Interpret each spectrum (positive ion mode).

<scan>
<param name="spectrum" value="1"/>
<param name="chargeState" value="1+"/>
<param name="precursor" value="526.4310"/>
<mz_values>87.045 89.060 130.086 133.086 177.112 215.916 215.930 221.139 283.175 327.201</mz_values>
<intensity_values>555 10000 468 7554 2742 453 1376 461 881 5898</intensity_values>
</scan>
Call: Ion C27H60NO8+, likely [M+NH4]+ of C27H56O8; structure open. Likely class: Organooxygen compounds. RT = 16.5 min.
Assigned peaks: 87.045 C4H7O2+
Chance of each structure for C27H56O8 [M+NH4]+: 19% CCCCCCCCCCCCCOCCOCCOCCOCCOCCOCCOCCO; 10% CCCCCCCCCCCC(C)OCCOCCOCCOCCOCCOCCOCCO (in silico); 71% not listed

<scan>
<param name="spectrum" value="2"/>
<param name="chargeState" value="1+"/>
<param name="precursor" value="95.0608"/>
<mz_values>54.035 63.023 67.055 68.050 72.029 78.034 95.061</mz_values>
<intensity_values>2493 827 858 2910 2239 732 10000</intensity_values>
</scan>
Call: Ion formula C5H7N2+; adduct and structure open. RT = 16.6 min.
Assigned peaks: 54.035 C3H4N+ (loss of C2H3N); 68.050 C4H6N+ (loss of HCN); 78.034 C5H4N+ (loss of NH3); 95.061 precursor

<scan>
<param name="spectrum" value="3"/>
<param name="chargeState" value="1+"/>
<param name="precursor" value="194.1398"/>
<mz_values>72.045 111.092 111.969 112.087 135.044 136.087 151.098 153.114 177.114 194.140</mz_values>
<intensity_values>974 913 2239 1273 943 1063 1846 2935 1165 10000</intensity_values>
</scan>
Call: Ion formula C9H16N5+; adduct and structure open. RT = 16.6 min.
Assigned peaks: 111.092 C6H11N2+ (loss of C3H5N3); 112.087 C5H10N3+ (loss of C4H6N2); 136.087 C7H10N3+ (loss of C2H6N2); 151.098 C7H11N4+ (loss of C2H5N); 153.114 C7H13N4+ (loss of C2H3N); 194.140 precursor

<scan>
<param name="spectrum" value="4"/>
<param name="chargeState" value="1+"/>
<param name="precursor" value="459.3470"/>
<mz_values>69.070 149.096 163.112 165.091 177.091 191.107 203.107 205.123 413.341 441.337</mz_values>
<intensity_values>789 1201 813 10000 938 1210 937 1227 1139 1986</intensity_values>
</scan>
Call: Ion formula C29H47O4+; adduct and structure open. Likely class: Prenol lipids. RT = 16.7 min.
Assigned peaks: 69.070 C5H9+; 149.096 C10H13O+; 163.112 C11H15O+; 165.091 C10H13O2+; 177.091 C11H13O2+; 191.107 C12H15O2+; 203.107 C13H15O2+; 205.123 C13H17O2+; 413.341 C28H45O2+ (loss of CH2O2); 441.337 C29H45O3+ (loss of H2O)

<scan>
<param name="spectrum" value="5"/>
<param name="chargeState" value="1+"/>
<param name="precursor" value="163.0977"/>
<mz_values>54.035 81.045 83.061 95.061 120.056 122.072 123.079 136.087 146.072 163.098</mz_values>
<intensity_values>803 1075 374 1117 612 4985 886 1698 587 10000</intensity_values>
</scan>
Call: Ion formula C8H11N4+; adduct and structure open. RT = 16.7 min.
Assigned peaks: 54.035 C3H4N+; 81.045 C4H5N2+ (loss of C4H6N2); 83.061 C4H7N2+ (loss of C4H4N2); 95.061 C5H7N2+ (loss of C3H4N2); 120.056 C6H6N3+ (loss of C2H5N); 122.072 C6H8N3+ (loss of C2H3N); 123.079 C6H9N3+•; 136.087 C7H10N3+ (loss of HCN); 146.072 C8H8N3+ (loss of NH3); 163.098 precursor

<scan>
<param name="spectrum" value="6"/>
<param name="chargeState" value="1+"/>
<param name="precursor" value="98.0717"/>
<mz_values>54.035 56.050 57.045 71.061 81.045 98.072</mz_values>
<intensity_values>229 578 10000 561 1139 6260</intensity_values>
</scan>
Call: Ion formula C4H8N3+; adduct and structure open. RT = 16.8 min.
Assigned peaks: 56.050 C3H6N+ (loss of CH2N2); 57.045 C2H5N2+ (loss of C2H3N); 71.061 C3H7N2+ (loss of HCN); 81.045 C4H5N2+ (loss of NH3); 98.072 precursor

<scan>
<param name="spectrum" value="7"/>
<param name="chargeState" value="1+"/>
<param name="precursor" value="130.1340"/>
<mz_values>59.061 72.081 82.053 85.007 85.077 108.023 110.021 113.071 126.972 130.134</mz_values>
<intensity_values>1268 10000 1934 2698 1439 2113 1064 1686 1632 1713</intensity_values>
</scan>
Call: Ion C6H16N3+, likely [M+H]+ of C6H15N3; structure open. Likely class: Organonitrogen compounds. RT = 16.8 min.
Assigned peaks: 59.061 C2H7N2+ (loss of C4H9N); 72.081 C4H10N+ (loss of C2H6N2); 85.077 C4H9N2+ (loss of C2H7N); 130.134 precursor
Chance of each structure for C6H15N3 [M+H]+: 8% N'-(4-aminobutyl)ethanimidamide, CC(N)=NCCCCN (in silico); 4% N=CCNCCCCN (in silico); 88% not listed

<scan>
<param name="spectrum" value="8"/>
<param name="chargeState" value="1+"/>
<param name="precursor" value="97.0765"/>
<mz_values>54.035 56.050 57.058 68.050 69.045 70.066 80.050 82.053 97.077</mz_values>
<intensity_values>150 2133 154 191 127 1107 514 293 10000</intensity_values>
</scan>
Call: Ion formula C5H9N2+; adduct and structure open. RT = 16.8 min.
Assigned peaks: 54.035 C3H4N+ (loss of C2H5N); 56.050 C3H6N+ (loss of C2H3N); 68.050 C4H6N+ (loss of CH3N); 69.045 C3H5N2+ (loss of C2H4); 70.066 C4H8N+ (loss of HCN); 80.050 C5H6N+ (loss of NH3); 97.077 precursor

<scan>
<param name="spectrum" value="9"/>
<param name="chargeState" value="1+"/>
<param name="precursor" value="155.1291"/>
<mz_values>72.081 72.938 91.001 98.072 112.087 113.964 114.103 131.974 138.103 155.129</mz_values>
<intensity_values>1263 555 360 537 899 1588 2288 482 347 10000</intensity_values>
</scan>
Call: Ion formula C7H15N4+; adduct and structure open. RT = 16.8 min.
Assigned peaks: 72.081 C4H10N+ (loss of C3H5N3); 98.072 C4H8N3+ (loss of C3H7N); 112.087 C5H10N3+ (loss of C2H5N); 114.103 C5H12N3+ (loss of C2H3N); 138.103 C7H12N3+ (loss of NH3); 155.129 precursor

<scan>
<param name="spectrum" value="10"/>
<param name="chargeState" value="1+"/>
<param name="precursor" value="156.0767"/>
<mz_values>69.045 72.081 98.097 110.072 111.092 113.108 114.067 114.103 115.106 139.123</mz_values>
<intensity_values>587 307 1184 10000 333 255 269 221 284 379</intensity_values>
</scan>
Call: Ion C6H10N3O2+, likely [M+H]+ of C6H9N3O2; structure open. RT = 16.8 min.
Assigned peaks: 69.045 C3H5N2+ (loss of C3H5NO2); 110.072 C5H8N3+ (loss of CH2O2)
Chance of each structure for C6H9N3O2 [M+H]+: 29% histidine, NC(Cc1c[nH]cn1)C(=O)O; 8% 2-(1H-imidazol-5-ylamino)propanoic acid, CC(Nc1cnc[nH]1)C(=O)O; 63% not listed

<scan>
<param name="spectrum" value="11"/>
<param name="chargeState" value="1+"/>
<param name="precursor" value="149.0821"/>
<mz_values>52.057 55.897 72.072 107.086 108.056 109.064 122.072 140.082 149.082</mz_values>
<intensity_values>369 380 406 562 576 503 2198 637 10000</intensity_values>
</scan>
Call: Ion C7H9N4+, likely [M+H]+ of C7H8N4; structure open. RT = 16.8 min.
Assigned peaks: 108.056 C5H6N3+ (loss of C2H3N); 109.064 C5H7N3+•; 122.072 C6H8N3+ (loss of HCN); 149.082 precursor
Chance of each structure for C7H8N4 [M+H]+: 14% 3-methyl-1,2-dihydropyrimido[4,5-c]pyridazine, CC1=Cc2cncnc2NN1; 6% 2-[(5-amino-2-pyridinyl)amino]acetonitrile, N#CCNc1ccc(N)cn1; 4% 2-[methyl(pyrazin-2-yl)amino]acetonitrile, CN(CC#N)c1cnccn1; 76% not listed

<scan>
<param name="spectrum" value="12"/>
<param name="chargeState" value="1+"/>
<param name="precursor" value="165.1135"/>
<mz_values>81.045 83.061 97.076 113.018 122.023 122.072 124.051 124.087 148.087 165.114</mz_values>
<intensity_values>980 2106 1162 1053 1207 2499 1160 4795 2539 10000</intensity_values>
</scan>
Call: Ion formula C8H13N4+; adduct and structure open. RT = 16.9 min.
Assigned peaks: 81.045 C4H5N2+ (loss of C4H8N2); 83.061 C4H7N2+ (loss of C4H6N2); 97.076 C5H9N2+ (loss of C3H4N2); 122.072 C6H8N3+ (loss of C2H5N); 124.087 C6H10N3+ (loss of C2H3N); 148.087 C8H10N3+ (loss of NH3); 165.114 precursor

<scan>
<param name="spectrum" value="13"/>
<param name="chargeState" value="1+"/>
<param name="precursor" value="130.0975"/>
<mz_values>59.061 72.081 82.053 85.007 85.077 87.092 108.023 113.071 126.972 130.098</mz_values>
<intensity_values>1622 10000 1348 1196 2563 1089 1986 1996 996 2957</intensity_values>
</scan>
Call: Ion formula C5H12N3O+; adduct and structure open. RT = 16.9 min.
Assigned peaks: 59.061 C2H7N2+ (loss of C3H5NO); 72.081 C4H10N+ (loss of CH2N2O); 85.077 C4H9N2+ (loss of CH3NO); 87.092 C4H11N2+ (loss of HNCO); 113.071 C5H9N2O+ (loss of NH3); 130.098 precursor

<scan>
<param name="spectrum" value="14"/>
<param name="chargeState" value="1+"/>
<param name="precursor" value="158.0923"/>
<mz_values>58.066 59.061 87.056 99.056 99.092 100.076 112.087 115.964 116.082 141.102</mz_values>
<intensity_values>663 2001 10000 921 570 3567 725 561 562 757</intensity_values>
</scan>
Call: Ion formula C6H12N3O2+; adduct and structure open. RT = 16.9 min.
Assigned peaks: 58.066 C3H8N+; 59.061 C2H7N2+ (loss of C4H5NO2); 87.056 C3H7N2O+ (loss of C3H5NO); 99.056 C4H7N2O+ (loss of C2H5NO); 99.092 C5H11N2+ (loss of CHNO2); 100.076 C5H10NO+ (loss of CH2N2O); 112.087 C5H10N3+ (loss of CH2O2); 116.082 C4H10N3O+ (loss of C2H2O)

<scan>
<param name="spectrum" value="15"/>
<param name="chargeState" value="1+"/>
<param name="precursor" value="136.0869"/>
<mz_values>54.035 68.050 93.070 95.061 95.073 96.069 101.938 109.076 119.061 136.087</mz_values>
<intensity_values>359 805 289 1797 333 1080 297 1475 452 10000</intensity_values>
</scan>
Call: Ion formula C7H10N3+; adduct and structure open. RT = 16.9 min.
Assigned peaks: 54.035 C3H4N+ (loss of C4H6N2); 68.050 C4H6N+ (loss of C3H4N2); 95.061 C5H7N2+ (loss of C2H3N); 109.076 C6H9N2+ (loss of HCN); 119.061 C7H7N2+ (loss of NH3); 136.087 precursor

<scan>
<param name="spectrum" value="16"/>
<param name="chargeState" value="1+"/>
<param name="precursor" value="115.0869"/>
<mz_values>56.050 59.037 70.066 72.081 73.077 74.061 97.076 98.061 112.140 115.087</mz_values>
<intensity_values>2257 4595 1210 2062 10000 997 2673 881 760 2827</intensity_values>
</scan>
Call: Ion C5H11N2O+, likely [M+H]+ of C5H10N2O; structure open. RT = 16.9 min.
Assigned peaks: 56.050 C3H6N+ (loss of C2H5NO); 70.066 C4H8N+ (loss of CH3NO); 72.081 C4H10N+ (loss of HNCO); 73.077 C3H9N2+ (loss of C2H2O); 74.061 C3H8NO+ (loss of C2H3N); 97.076 C5H9N2+ (loss of H2O); 98.061 C5H8NO+ (loss of NH3); 115.087 precursor

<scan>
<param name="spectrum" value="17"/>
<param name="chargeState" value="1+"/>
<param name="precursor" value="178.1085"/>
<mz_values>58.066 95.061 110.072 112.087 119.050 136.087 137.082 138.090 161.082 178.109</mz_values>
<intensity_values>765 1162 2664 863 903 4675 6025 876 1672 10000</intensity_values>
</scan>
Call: Ion formula C8H12N5+; adduct and structure open. RT = 16.9 min.
Assigned peaks: 58.066 C3H8N+; 95.061 C5H7N2+ (loss of C3H5N3); 110.072 C5H8N3+ (loss of C3H4N2); 112.087 C5H10N3+ (loss of C3H2N2); 136.087 C7H10N3+ (loss of CH2N2); 137.082 C6H9N4+ (loss of C2H3N); 161.082 C8H9N4+ (loss of NH3); 178.109 precursor

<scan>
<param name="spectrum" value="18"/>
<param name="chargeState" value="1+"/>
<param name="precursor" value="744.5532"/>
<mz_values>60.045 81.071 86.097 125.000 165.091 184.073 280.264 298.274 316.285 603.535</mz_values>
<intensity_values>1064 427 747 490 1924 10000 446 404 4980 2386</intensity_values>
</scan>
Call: Ion formula C41H79NO8P+; adduct and structure open. Likely class: Glycerophospholipids. RT = 17.0 min.
Assigned peaks: 60.045 C2H6NO+; 81.071 C6H9+; 86.097 C5H12N+; 125.000 C2H6O4P+; 165.091 C10H13O2+; 184.073 C5H15NO4P+; 280.264 C18H34NO+; 316.285 C18H38NO3+; 603.535 C39H71O4+

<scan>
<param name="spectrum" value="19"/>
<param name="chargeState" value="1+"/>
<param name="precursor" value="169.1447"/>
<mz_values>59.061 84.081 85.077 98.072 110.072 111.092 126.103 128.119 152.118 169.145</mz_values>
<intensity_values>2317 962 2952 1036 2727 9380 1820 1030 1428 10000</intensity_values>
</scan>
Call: Ion formula C8H17N4+; adduct and structure open. RT = 17.0 min.
Assigned peaks: 59.061 C2H7N2+; 84.081 C5H10N+ (loss of C3H7N3); 85.077 C4H9N2+ (loss of C4H8N2); 98.072 C4H8N3+ (loss of C4H9N); 110.072 C5H8N3+ (loss of C3H9N); 111.092 C6H11N2+ (loss of C2H6N2); 126.103 C6H12N3+ (loss of C2H5N); 128.119 C6H14N3+ (loss of C2H3N); 152.118 C8H14N3+ (loss of NH3); 169.145 precursor

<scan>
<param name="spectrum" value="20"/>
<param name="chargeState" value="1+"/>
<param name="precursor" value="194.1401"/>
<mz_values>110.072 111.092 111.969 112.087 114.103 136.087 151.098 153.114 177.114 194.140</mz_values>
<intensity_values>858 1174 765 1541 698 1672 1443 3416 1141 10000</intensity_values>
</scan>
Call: Ion formula C9H16N5+; adduct and structure open. RT = 17.0 min.
Assigned peaks: 110.072 C5H8N3+ (loss of C4H8N2); 111.092 C6H11N2+ (loss of C3H5N3); 112.087 C5H10N3+ (loss of C4H6N2); 114.103 C5H12N3+ (loss of C4H4N2); 136.087 C7H10N3+ (loss of C2H6N2); 151.098 C7H11N4+ (loss of C2H5N); 153.114 C7H13N4+ (loss of C2H3N); 194.140 precursor

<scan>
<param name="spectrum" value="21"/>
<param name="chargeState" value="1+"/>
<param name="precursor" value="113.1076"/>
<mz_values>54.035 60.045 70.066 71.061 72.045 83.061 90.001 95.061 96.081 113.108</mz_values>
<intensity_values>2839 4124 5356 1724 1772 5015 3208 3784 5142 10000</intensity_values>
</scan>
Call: Ion formula C6H13N2+; adduct and structure open. May be an in-source fragment. RT = 17.0 min.
Assigned peaks: 54.035 C3H4N+ (loss of C3H9N); 70.066 C4H8N+ (loss of C2H5N); 71.061 C3H7N2+ (loss of C3H6); 83.061 C4H7N2+ (loss of C2H6); 96.081 C6H10N+ (loss of NH3); 113.108 precursor

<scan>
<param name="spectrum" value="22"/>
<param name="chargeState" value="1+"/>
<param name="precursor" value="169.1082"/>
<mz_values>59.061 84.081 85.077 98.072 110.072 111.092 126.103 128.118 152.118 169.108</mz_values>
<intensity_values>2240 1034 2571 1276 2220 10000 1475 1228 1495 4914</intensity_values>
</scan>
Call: Ion formula C7H13N4O+; adduct and structure open. RT = 17.1 min.
Assigned peaks: 59.061 C2H7N2+; 84.081 C5H10N+ (loss of C2H3N3O); 85.077 C4H9N2+ (loss of C3H4N2O); 98.072 C4H8N3+ (loss of C3H5NO); 110.072 C5H8N3+ (loss of C2H5NO); 111.092 C6H11N2+ (loss of CH2N2O); 126.103 C6H12N3+ (loss of HNCO); 169.108 precursor

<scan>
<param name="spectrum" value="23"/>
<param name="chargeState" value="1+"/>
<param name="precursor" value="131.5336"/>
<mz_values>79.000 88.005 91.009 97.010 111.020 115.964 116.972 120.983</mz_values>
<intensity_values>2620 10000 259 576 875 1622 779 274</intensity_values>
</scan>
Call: Not annotated. RT = 17.1 min

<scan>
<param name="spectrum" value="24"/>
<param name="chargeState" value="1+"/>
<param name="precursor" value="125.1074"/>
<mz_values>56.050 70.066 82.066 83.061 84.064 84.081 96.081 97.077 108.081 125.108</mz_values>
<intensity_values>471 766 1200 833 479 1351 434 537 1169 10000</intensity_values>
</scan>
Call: Ion formula C7H13N2+; adduct and structure open. RT = 17.1 min.
Assigned peaks: 56.050 C3H6N+ (loss of C4H7N); 70.066 C4H8N+ (loss of C3H5N); 82.066 C5H8N+ (loss of C2H5N); 83.061 C4H7N2+ (loss of C3H6); 84.081 C5H10N+ (loss of C2H3N); 96.081 C6H10N+ (loss of CH3N); 97.077 C5H9N2+ (loss of C2H4); 108.081 C7H10N+ (loss of NH3); 125.108 precursor

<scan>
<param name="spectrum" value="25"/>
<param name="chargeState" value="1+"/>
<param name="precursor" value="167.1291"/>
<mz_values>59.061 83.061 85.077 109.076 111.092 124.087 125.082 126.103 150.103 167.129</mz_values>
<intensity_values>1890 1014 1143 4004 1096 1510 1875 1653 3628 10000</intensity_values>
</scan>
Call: Ion formula C8H15N4+; adduct and structure open. RT = 17.2 min.
Assigned peaks: 59.061 C2H7N2+; 83.061 C4H7N2+ (loss of C4H8N2); 85.077 C4H9N2+ (loss of C4H6N2); 109.076 C6H9N2+ (loss of C2H6N2); 111.092 C6H11N2+ (loss of C2H4N2); 124.087 C6H10N3+ (loss of C2H5N); 125.082 C5H9N4+ (loss of C3H6); 126.103 C6H12N3+ (loss of C2H3N); 150.103 C8H12N3+ (loss of NH3); 167.129 precursor

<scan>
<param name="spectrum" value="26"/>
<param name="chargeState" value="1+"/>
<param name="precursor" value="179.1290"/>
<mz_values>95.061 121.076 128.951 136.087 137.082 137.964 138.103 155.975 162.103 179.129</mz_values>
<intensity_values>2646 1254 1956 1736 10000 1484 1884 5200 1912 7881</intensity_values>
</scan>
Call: Ion formula C9H15N4+; adduct and structure open. RT = 17.2 min.
Assigned peaks: 95.061 C5H7N2+ (loss of C4H8N2); 121.076 C7H9N2+ (loss of C2H6N2); 136.087 C7H10N3+ (loss of C2H5N); 137.082 C6H9N4+ (loss of C3H6); 138.103 C7H12N3+ (loss of C2H3N); 162.103 C9H12N3+ (loss of NH3); 179.129 precursor

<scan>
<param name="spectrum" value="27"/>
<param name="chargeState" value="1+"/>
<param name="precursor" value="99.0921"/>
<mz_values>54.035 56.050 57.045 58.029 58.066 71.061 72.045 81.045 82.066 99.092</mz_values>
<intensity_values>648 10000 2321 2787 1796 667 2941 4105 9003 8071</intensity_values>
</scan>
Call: Ion formula C5H11N2+; adduct and structure open. RT = 17.2 min.
Assigned peaks: 54.035 C3H4N+ (loss of C2H7N); 56.050 C3H6N+ (loss of C2H5N); 57.045 C2H5N2+ (loss of C3H6); 58.066 C3H8N+ (loss of C2H3N); 71.061 C3H7N2+ (loss of C2H4); 82.066 C5H8N+ (loss of NH3); 99.092 precursor

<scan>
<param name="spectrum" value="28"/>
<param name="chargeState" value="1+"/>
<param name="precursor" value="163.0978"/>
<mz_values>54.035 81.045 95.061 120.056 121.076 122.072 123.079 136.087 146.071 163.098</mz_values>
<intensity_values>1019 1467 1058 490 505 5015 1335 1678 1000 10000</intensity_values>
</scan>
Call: Ion formula C8H11N4+; adduct and structure open. RT = 17.3 min.
Assigned peaks: 54.035 C3H4N+; 81.045 C4H5N2+ (loss of C4H6N2); 95.061 C5H7N2+ (loss of C3H4N2); 120.056 C6H6N3+ (loss of C2H5N); 121.076 C7H9N2+ (loss of CH2N2); 122.072 C6H8N3+ (loss of C2H3N); 123.079 C6H9N3+•; 136.087 C7H10N3+ (loss of HCN); 146.071 C8H8N3+ (loss of NH3); 163.098 precursor

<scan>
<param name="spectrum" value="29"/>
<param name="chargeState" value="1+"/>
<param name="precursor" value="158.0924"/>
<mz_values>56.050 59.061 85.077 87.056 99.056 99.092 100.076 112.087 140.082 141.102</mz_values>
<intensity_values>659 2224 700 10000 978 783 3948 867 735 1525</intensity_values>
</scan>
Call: Ion formula C6H12N3O2+; adduct and structure open. RT = 17.3 min.
Assigned peaks: 56.050 C3H6N+; 59.061 C2H7N2+ (loss of C4H5NO2); 85.077 C4H9N2+ (loss of C2H3NO2); 87.056 C3H7N2O+ (loss of C3H5NO); 99.056 C4H7N2O+ (loss of C2H5NO); 99.092 C5H11N2+ (loss of CHNO2); 100.076 C5H10NO+ (loss of CH2N2O); 112.087 C5H10N3+ (loss of CH2O2); 140.082 C6H10N3O+ (loss of H2O)

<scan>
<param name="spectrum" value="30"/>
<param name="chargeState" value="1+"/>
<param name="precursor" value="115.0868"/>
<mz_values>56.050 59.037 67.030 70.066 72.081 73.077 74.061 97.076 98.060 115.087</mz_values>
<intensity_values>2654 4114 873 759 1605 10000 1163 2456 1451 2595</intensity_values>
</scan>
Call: Ion C5H11N2O+, likely [M+H]+ of C5H10N2O; structure open. RT = 17.3 min.
Assigned peaks: 56.050 C3H6N+ (loss of C2H5NO); 67.030 C3H3N2+ (loss of C2H8O); 70.066 C4H8N+ (loss of CH3NO); 72.081 C4H10N+ (loss of HNCO); 73.077 C3H9N2+ (loss of C2H2O); 74.061 C3H8NO+ (loss of C2H3N); 97.076 C5H9N2+ (loss of H2O); 98.060 C5H8NO+ (loss of NH3); 115.087 precursor

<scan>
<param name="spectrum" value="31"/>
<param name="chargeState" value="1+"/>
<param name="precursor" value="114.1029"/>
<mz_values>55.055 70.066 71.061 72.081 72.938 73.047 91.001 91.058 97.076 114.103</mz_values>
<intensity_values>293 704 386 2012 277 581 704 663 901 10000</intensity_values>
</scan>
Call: Ion formula C5H12N3+; adduct and structure open. RT = 17.4 min.
Assigned peaks: 55.055 C4H7+ (loss of CH5N3); 70.066 C4H8N+ (loss of CH4N2); 71.061 C3H7N2+ (loss of C2H5N); 72.081 C4H10N+ (loss of CH2N2); 97.076 C5H9N2+ (loss of NH3); 114.103 precursor
Chance of each structure for C5H11N3 [M+H]+: 8% pyrrolidine-1-carboximidamide, N=C(N)N1CCCC1; 3% 4,5-dimethyl-4,5-dihydro-1H-imidazol-2-amine, CC1N=C(N)NC1C; 3% 4,5,6,7-tetrahydro-1H-1,3-diazepin-2-amine, NC1=NCCCCN1; 86% not listed

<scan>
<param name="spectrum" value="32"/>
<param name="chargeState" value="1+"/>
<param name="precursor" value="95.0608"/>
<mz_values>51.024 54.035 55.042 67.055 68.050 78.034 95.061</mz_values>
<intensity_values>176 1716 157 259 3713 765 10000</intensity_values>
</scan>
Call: Ion formula C5H7N2+; adduct and structure open. Likely class: Organonitrogen compounds. RT = 17.4 min.
Assigned peaks: 51.024 C4H3+ (loss of CH4N2); 54.035 C3H4N+ (loss of C2H3N); 68.050 C4H6N+ (loss of HCN); 78.034 C5H4N+ (loss of NH3); 95.061 precursor

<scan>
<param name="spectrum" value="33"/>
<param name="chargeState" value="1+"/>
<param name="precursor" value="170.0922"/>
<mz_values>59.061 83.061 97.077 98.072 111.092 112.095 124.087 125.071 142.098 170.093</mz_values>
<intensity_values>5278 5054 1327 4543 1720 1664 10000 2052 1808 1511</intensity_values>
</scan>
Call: Ion formula C7H12N3O2+; adduct and structure open. RT = 17.5 min.
Assigned peaks: 59.061 C2H7N2+; 83.061 C4H7N2+ (loss of C3H5NO2); 97.077 C5H9N2+ (loss of C2H3NO2); 98.072 C4H8N3+ (loss of C3H4O2); 111.092 C6H11N2+ (loss of CHNO2); 124.087 C6H10N3+ (loss of CH2O2); 125.071 C6H9N2O+ (loss of CH3NO); 142.098 C6H12N3O+ (loss of CO); 170.093 precursor

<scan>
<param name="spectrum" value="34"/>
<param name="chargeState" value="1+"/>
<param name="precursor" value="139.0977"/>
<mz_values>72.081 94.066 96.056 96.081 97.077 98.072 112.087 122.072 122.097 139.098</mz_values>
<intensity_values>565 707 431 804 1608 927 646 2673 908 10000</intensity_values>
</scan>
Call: Ion formula C6H11N4+; adduct and structure open. RT = 17.5 min.
Assigned peaks: 72.081 C4H10N+ (loss of C2HN3); 96.056 C4H6N3+ (loss of C2H5N); 97.077 C5H9N2+ (loss of CH2N2); 98.072 C4H8N3+ (loss of C2H3N); 112.087 C5H10N3+ (loss of HCN); 122.072 C6H8N3+ (loss of NH3); 139.098 precursor

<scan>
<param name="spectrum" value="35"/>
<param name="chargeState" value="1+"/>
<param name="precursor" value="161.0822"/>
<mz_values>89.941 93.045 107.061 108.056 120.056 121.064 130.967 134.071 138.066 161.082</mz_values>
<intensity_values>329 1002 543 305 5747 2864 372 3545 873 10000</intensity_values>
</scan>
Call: Ion formula C8H9N4+; adduct and structure open. RT = 17.5 min.
Assigned peaks: 93.045 C5H5N2+ (loss of C3H4N2); 107.061 C6H7N2+ (loss of C2H2N2); 108.056 C5H6N3+ (loss of C3H3N); 120.056 C6H6N3+ (loss of C2H3N); 121.064 C6H7N3+•; 134.071 C7H8N3+ (loss of HCN); 161.082 precursor

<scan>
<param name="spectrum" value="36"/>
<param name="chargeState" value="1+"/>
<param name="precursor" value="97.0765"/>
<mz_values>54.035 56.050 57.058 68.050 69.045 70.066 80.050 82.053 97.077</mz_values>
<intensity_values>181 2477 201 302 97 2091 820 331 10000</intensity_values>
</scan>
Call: Ion formula C5H9N2+; adduct and structure open. RT = 17.5 min.
Assigned peaks: 54.035 C3H4N+ (loss of C2H5N); 56.050 C3H6N+ (loss of C2H3N); 68.050 C4H6N+ (loss of CH3N); 70.066 C4H8N+ (loss of HCN); 80.050 C5H6N+ (loss of NH3); 97.077 precursor

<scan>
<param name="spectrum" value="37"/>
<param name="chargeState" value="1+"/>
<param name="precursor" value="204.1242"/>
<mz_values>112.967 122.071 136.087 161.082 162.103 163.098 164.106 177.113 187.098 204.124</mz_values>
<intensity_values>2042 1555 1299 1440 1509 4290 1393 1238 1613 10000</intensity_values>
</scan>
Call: Ion formula C10H14N5+; adduct and structure open. RT = 17.5 min.
Assigned peaks: 122.071 C6H8N3+ (loss of C4H6N2); 136.087 C7H10N3+ (loss of C3H4N2); 161.082 C8H9N4+ (loss of C2H5N); 162.103 C9H12N3+ (loss of CH2N2); 163.098 C8H11N4+ (loss of C2H3N); 164.106 C8H12N4+•; 187.098 C10H11N4+ (loss of NH3); 204.124 precursor

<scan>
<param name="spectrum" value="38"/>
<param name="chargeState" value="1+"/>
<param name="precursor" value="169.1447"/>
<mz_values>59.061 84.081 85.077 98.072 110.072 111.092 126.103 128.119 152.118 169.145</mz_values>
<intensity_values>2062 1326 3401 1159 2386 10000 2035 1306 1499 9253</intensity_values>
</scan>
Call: Ion formula C8H17N4+; adduct and structure open. RT = 17.5 min.
Assigned peaks: 59.061 C2H7N2+; 84.081 C5H10N+ (loss of C3H7N3); 85.077 C4H9N2+ (loss of C4H8N2); 98.072 C4H8N3+ (loss of C4H9N); 110.072 C5H8N3+ (loss of C3H9N); 111.092 C6H11N2+ (loss of C2H6N2); 126.103 C6H12N3+ (loss of C2H5N); 128.119 C6H14N3+ (loss of C2H3N); 152.118 C8H14N3+ (loss of NH3); 169.145 precursor

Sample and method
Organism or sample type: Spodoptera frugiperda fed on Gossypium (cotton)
Instrument: Q Exactive
Preparation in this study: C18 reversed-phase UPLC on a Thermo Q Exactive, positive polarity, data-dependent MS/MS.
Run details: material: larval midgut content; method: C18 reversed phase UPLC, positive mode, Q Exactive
Project: Massive Cotton pos gutcontent faeces
Repository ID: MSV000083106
